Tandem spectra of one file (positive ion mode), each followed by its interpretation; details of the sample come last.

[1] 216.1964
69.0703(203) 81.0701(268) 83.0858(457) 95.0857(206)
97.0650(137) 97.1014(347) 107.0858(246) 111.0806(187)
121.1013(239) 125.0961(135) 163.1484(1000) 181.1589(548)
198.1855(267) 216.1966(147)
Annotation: Ion formula C12H26NO2+; adduct and structure open. Retention 444 s.
Fragment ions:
69.0703 C5H9+
81.0701 C6H9+
83.0858 C6H11+
95.0857 C7H11+
97.0650 C6H9O+
97.1014 C7H13+
107.0858 C8H11+
111.0806 C7H11O+
121.1013 C9H13+
163.1484 C12H19+
181.1589 C12H21O+
198.1855 C12H24NO+
216.1966 C12H26NO2+ (precursor)

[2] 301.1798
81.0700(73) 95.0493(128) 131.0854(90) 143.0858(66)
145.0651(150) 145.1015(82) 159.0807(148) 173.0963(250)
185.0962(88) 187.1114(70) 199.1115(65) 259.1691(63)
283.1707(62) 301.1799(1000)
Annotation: Ion formula C19H25O3+; adduct and structure open. Retention 539 s.
Fragment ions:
81.0700 C6H9+
95.0493 C6H7O+
131.0854 C10H11+
143.0858 C11H11+
145.0651 C10H9O+
145.1015 C11H13+
159.0807 C11H11O+
173.0963 C12H13O+
185.0962 C13H13O+
187.1114 C13H15O+
199.1115 C14H15O+
259.1691 C17H23O2+
283.1707 C19H23O2+
301.1799 C19H25O3+ (precursor)

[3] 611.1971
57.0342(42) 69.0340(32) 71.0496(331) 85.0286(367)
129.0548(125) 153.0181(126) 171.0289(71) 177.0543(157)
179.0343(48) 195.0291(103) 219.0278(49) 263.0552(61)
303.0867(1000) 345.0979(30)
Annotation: C28H34O15, seen as [M+H]+. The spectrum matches Neohesperidin, COc1ccc(C2CC(=O)c3c(O)cc(OC4OC(CO)C(O)C(O)C4OC4OC(C)C(O)C(O)C4O)cc3O2)cc1O (MSI level 2). The isomer Hesperidin (COc1ccc(C2CC(=O)c3c(O)cc(OC4OC(COC5OC(C)C(O)C(O)C5O)C(O)C(O)C4O)cc3O2)cc1O) fits about as well. Belongs to Phenylpropanoids and polyketides / Flavonoids. Retention 356 s.
Fragment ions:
57.0342 C3H5O+
69.0340 C4H5O+
71.0496 C4H7O+
85.0286 C4H5O2+
129.0548 C6H9O3+
153.0181 C7H5O4+
171.0289 C7H7O5+
177.0543 C10H9O3+
179.0343 C9H7O4+
195.0291 C9H7O5+
263.0552 C13H11O6+
303.0867 C16H15O6+
345.0979 C18H17O7+

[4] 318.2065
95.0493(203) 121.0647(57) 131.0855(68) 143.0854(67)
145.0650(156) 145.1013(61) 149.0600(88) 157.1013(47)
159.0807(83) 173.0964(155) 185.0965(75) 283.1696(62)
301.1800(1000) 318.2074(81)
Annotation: Ion formula C19H28NO3+; adduct and structure open. Retention 538 s.
Fragment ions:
95.0493 C6H7O+
121.0647 C8H9O+
131.0855 C10H11+
143.0854 C11H11+
145.0650 C10H9O+
145.1013 C11H13+
149.0600 C9H9O2+
157.1013 C12H13+
159.0807 C11H11O+
173.0964 C12H13O+
185.0965 C13H13O+
283.1696 C19H23O2+
301.1800 C19H25O3+
318.2074 C19H28NO3+ (precursor)

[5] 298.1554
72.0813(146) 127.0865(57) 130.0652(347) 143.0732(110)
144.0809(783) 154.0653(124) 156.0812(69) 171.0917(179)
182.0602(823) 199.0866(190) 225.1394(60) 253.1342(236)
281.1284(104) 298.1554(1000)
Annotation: Ion C17H20N3O2+, likely [M+H]+ of C17H19N3O2; structure open. Retention 450 s.
Ranked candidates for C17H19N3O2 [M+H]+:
CC(C)C1NC(=O)C2Cc3c([nH]c4ccccc34)CN2C1=O 0.38
CCCN1CC(=O)N2Cc3[nH]c4ccccc4c3CC2C1=O 0.18
something else 0.44
Fragment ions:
72.0813 C4H10N+
127.0865 C6H11N2O+
130.0652 C9H8N+
143.0732 C10H9N+•
144.0809 C10H10N+
154.0653 C11H8N+
156.0812 C11H10N+
171.0917 C11H11N2+
182.0602 C12H8NO+
199.0866 C12H11N2O+
225.1394 C15H17N2+
253.1342 C16H17N2O+
281.1284 C17H17N2O2+
298.1554 C17H20N3O2+ (precursor)

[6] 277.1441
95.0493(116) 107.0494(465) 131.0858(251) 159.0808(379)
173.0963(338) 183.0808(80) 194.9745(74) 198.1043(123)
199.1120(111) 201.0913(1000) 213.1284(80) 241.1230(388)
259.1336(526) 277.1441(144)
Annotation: Ion formula C16H21O4+; adduct and structure open. Retention 471 s.
Fragment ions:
95.0493 C6H7O+
107.0494 C7H7O+
131.0858 C10H11+
159.0808 C11H11O+
173.0963 C12H13O+
183.0808 C13H11O+
198.1043 C14H14O+•
199.1120 C14H15O+
201.0913 C13H13O2+
213.1284 C15H17O+
241.1230 C16H17O2+
259.1336 C16H19O3+
277.1441 C16H21O4+ (precursor)

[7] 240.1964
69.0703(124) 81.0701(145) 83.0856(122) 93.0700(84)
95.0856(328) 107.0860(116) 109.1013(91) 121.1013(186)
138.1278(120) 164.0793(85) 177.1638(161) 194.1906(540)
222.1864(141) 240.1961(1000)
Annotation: Ion formula C14H26NO2+; adduct and structure open. Retention 459 s.
Fragment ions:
69.0703 C5H9+
81.0701 C6H9+
83.0856 C6H11+
93.0700 C7H9+
95.0856 C7H11+
107.0860 C8H11+
109.1013 C8H13+
121.1013 C9H13+
138.1278 C9H16N+
177.1638 C13H21+
194.1906 C13H24N+
222.1864 C14H24NO+
240.1961 C14H26NO2+ (precursor)

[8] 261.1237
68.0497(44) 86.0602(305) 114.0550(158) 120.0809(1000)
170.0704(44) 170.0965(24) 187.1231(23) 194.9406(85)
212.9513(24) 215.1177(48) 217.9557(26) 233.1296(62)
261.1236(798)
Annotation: Tentative: cyclo(Phe-4-Hyp) (C14H16N2O3, [M+H]+), O=C1NC(Cc2ccccc2)C(=O)N2CC(O)CC12, or a close isomer. Ambiguous: cyclo(-L-Phe-D-6-Hyp) (O=C1C(Cc2ccccc2)NC(=O)C2(O)CCCN12) fits too. Class: Organic acids and derivatives > Carboxylic acids and derivatives. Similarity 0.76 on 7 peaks. Retention 236 s.
Fragment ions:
114.0550 C5H8NO2+
120.0809 C8H10N+
187.1231 C12H15N2+
215.1177 C13H15N2O+
233.1296 C13H17N2O2+
261.1236 C14H17N2O3+ (precursor)

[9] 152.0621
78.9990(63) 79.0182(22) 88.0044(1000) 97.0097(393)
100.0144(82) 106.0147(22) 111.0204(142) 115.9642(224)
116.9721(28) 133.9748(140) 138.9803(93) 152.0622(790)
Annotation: Unassigned. Retention 352 s.

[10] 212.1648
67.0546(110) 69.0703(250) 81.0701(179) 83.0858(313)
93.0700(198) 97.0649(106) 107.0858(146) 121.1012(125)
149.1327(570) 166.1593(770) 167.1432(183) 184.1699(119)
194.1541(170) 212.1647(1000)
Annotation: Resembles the [M+H-H2O]+ spectrum of Dodecanedioic acid (O=C(O)CCCCCCCCCCC(=O)O, m/z 213.1485); the precursor differs by +HN -O. That gives C12H22NO2+. The formula is firmer than the structure. Retention 436 s.
Fragment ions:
67.0546 C5H7+
69.0703 C5H9+
81.0701 C6H9+
83.0858 C6H11+
93.0700 C7H9+
97.0649 C6H9O+
107.0858 C8H11+
121.1012 C9H13+
149.1327 C11H17+
166.1593 C11H20N+
167.1432 C11H19O+
212.1647 C12H22NO2+ (precursor)

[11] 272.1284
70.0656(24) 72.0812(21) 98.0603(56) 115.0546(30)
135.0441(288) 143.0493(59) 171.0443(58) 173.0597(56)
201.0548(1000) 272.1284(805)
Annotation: Tentative: Piperyline (C16H17NO3, [M+H]+), O=C(C=CC=Cc1ccc2c(c1)OCO2)N1CCCC1, or a close isomer. Compound class: Organoheterocyclic compounds > Benzodioxoles. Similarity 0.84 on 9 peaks. Retention 551 s.
Fragment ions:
98.0603 C5H8NO+
115.0546 C9H7+
135.0441 C8H7O2+
143.0493 C10H7O+
171.0443 C11H7O2+
173.0597 C11H9O2+
201.0548 C12H9O3+
272.1284 C16H18NO3+ (precursor)

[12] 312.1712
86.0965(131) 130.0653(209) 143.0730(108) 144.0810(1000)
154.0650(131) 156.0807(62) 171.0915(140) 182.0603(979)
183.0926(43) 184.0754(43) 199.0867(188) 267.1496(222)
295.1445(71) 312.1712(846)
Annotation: Ion formula C18H22N3O2+; adduct and structure open. Retention 496 s.
Fragment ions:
86.0965 C5H12N+
130.0653 C9H8N+
143.0730 C10H9N+•
144.0810 C10H10N+
154.0650 C11H8N+
156.0807 C11H10N+
171.0915 C11H11N2+
182.0603 C12H8NO+
183.0926 C12H11N2+
184.0754 C12H10NO+
199.0867 C12H11N2O+
267.1496 C17H19N2O+
295.1445 C18H19N2O2+
312.1712 C18H22N3O2+ (precursor)

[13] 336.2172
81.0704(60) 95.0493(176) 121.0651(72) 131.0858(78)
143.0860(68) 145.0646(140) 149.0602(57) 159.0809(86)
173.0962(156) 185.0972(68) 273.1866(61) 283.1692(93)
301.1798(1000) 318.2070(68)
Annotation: Ion C19H30NO4+, likely [M+NH4]+ of C19H26O4; structure open. Retention 538 s.
Fragment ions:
81.0704 C6H9+
95.0493 C6H7O+
121.0651 C8H9O+
131.0858 C10H11+
143.0860 C11H11+
145.0646 C10H9O+
149.0602 C9H9O2+
159.0809 C11H11O+
173.0962 C12H13O+
283.1692 C19H23O2+
301.1798 C19H25O3+
318.2070 C19H28NO3+

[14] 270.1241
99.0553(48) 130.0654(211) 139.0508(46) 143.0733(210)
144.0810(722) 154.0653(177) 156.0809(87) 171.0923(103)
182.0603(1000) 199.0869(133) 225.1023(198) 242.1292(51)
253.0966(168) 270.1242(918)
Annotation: Ion formula C15H16N3O2+; adduct and structure open. Retention 389 s.
Fragment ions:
99.0553 C4H7N2O+
130.0654 C9H8N+
139.0508 C6H7N2O2+
143.0733 C10H9N+•
144.0810 C10H10N+
154.0653 C11H8N+
156.0809 C11H10N+
171.0923 C11H11N2+
182.0603 C12H8NO+
199.0869 C12H11N2O+
225.1023 C14H13N2O+
242.1292 C14H16N3O+
253.0966 C15H13N2O2+
270.1242 C15H16N3O2+ (precursor)

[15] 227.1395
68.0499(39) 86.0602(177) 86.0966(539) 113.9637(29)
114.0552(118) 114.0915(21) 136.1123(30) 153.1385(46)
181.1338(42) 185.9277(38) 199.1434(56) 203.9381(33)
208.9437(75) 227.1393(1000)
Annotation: Ion C11H19N2O3+, likely [M+H]+ of C11H18N2O3; structure open. Likely class: Carboxylic acids and derivatives. Retention 172 s.
Ranked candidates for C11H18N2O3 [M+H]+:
CCC(C)C1NC(=O)C2C(O)CCN2C1=O 0.35
CC(C)CC1NC(=O)C2C(O)CCN2C1=O 0.10
CCC(C)C1NC(=O)C2CC(O)CN2C1=O 0.08
cyclo(L-Leu-L-4-Hyp), CC(C)CC1NC(=O)C2CC(O)CN2C1=O 0.06
CCC(C)C1NC(=O)C2CCC(O)N2C1=O 0.03
something else 0.38
Fragment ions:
68.0499 C4H6N+
86.0602 C4H8NO+
86.0966 C5H12N+
114.0552 C5H8NO2+
136.1123 C9H14N+
153.1385 C9H17N2+
181.1338 C10H17N2O+
199.1434 C10H19N2O2+
227.1393 C11H19N2O3+ (precursor)

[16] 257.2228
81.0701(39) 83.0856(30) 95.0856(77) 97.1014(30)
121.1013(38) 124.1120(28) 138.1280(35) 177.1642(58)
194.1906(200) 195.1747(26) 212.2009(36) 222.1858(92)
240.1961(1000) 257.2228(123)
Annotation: Ion C14H29N2O2+, likely [M+H]+ of C14H28N2O2; structure open. Likely class: Fatty Acyls. Retention 458 s.
Ranked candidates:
tetradecanediamide, NC(=O)CCCCCCCCCCCCC(N)=O as [M+H]+ 0.44
13-cyanotridecanoic acid, N#CCCCCCCCCCCCCC(=O)O as [M+NH4]+ 0.07
something else 0.49
Fragment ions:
95.0856 C7H11+
177.1642 C13H21+
194.1906 C13H24N+
222.1858 C14H24NO+
240.1961 C14H26NO2+
257.2228 C14H29N2O2+ (precursor)

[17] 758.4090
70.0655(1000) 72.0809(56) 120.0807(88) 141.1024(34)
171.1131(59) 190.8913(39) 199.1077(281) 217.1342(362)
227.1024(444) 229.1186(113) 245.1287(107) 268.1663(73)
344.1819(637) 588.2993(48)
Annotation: Ion C37H56N7O10+, likely [M+H]+ of C37H55N7O10; structure open. Likely class: Carboxylic acids and derivatives. Retention 324 s.
Ranked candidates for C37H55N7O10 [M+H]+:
CC(NC(=O)C(N)C(C)C)C(=O)N1CCCC1C(=O)NC(Cc1ccccc1)C(=O)N1CCCC1C(=O)NC(CCC(=O)O)C(=O)NC(C(=O)O)C(C)C (in silico) 0.19
something else 0.81
Fragment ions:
70.0655 C4H8N+
72.0809 C4H10N+
120.0807 C8H10N+
171.1131 C8H15N2O2+
199.1077 C9H15N2O3+
217.1342 C13H17N2O+
227.1024 C10H15N2O4+
229.1186 C10H17N2O4+
245.1287 C14H17N2O2+
268.1663 C13H22N3O3+
344.1819 C15H26N3O6+
588.2993 C24H42N7O10+

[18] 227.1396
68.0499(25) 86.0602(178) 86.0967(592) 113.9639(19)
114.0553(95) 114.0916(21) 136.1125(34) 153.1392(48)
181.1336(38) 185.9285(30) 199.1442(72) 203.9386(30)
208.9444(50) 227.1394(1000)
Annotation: Ion C11H19N2O3+, likely [M+H]+ of C11H18N2O3; structure open. Likely class: Carboxylic acids and derivatives. Retention 195 s.
Ranked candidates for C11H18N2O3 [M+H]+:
CCC(C)C1NC(=O)C2C(O)CCN2C1=O 0.35
CC(C)CC1NC(=O)C2C(O)CCN2C1=O 0.10
CCC(C)C1NC(=O)C2CC(O)CN2C1=O 0.08
cyclo(L-Leu-L-4-Hyp), CC(C)CC1NC(=O)C2CC(O)CN2C1=O 0.06
CCC(C)C1NC(=O)C2CCC(O)N2C1=O 0.03
something else 0.38
Fragment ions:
68.0499 C4H6N+
86.0602 C4H8NO+
86.0967 C5H12N+
114.0553 C5H8NO2+
136.1125 C9H14N+
153.1392 C9H17N2+
181.1336 C10H17N2O+
199.1442 C10H19N2O2+
227.1394 C11H19N2O3+ (precursor)

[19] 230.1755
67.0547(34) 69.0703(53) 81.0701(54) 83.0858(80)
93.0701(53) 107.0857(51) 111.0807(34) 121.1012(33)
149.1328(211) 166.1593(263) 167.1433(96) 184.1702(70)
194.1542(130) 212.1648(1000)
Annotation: Ion C12H24NO3+, likely [M+H]+ of C12H23NO3; structure open. Likely class: Fatty Acyls. Retention 436 s.
Ranked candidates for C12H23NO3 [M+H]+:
12-amino-12-oxododecanoic acid, NC(=O)CCCCCCCCCCC(=O)O (in silico) 0.21
something else 0.79
Fragment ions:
69.0703 C5H9+
81.0701 C6H9+
83.0858 C6H11+
93.0701 C7H9+
107.0857 C8H11+
149.1328 C11H17+
166.1593 C11H20N+
167.1433 C11H19O+
184.1702 C11H22NO+
194.1542 C12H20NO+
212.1648 C12H22NO2+

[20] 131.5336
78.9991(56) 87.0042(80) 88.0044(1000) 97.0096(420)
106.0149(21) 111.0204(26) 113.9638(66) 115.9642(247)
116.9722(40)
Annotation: Unknown. Retention 354 s.

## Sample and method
Mass spectrometer: Q Exactive
Sample: material: Mayonnaise; extract: methanol-water 1:1; method: reverse phase C18, positive ESI, Q Exactive
Dataset: Burger ingredients common human diet
Tags: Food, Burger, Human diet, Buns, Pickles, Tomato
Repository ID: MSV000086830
